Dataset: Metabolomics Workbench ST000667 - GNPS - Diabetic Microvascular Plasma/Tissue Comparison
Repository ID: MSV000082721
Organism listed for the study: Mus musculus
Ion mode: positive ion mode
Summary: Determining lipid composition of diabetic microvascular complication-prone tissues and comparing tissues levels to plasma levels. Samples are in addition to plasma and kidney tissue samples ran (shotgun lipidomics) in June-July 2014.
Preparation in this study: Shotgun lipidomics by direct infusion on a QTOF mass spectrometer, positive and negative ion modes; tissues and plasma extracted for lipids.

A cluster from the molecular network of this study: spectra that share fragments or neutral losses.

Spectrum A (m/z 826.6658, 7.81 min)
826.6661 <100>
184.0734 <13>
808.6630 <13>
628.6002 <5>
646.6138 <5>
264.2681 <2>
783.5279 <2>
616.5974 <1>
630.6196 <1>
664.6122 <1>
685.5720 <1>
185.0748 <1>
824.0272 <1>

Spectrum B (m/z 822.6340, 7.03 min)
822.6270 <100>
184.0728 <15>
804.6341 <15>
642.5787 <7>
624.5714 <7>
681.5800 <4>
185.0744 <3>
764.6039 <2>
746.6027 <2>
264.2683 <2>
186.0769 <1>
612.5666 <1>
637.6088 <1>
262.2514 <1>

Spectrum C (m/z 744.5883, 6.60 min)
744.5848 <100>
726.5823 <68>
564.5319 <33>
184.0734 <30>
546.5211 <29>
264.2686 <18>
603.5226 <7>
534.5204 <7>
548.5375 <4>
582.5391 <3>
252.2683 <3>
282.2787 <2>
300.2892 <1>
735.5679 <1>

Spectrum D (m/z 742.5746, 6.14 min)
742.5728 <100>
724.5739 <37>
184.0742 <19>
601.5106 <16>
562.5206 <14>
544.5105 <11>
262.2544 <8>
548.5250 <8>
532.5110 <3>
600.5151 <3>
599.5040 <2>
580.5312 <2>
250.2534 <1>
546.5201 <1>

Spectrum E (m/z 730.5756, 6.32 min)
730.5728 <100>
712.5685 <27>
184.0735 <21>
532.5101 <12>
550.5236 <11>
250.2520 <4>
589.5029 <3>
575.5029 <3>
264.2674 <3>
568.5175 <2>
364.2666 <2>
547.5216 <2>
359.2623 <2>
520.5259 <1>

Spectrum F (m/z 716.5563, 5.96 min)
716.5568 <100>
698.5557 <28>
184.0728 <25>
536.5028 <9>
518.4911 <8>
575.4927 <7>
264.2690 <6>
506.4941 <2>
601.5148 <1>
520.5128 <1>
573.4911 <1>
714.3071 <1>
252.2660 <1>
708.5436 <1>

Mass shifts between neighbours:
F to C: +28.0320, +C2H4
F to E: +14.0193, +CH2
F to B: +106.0777, +C8H10
D to C: +2.0137, +H2
C to A: +82.0775, +C6H10

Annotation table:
F: ether phosphatidylcholine; PC O-32:2; C40H78NO7P; [M+H]+.
C: Level 4: C42H82NO7P | [M+H]+.
E: Formula only (level 4): ion C41H81NO7P+; adduct uncertain.
B: ether phosphatidylcholine; PC O-40:5; C48H88NO7P; [M+H]+.
D: ether phosphatidylcholine; PC O-34:3; C42H80NO7P; [M+H]+. Only the total of carbons and double bonds is known.
A: Level 3: PC O-40:3 | C48H92NO7P | [M+H]+. Sum composition; the individual chains are not resolved.
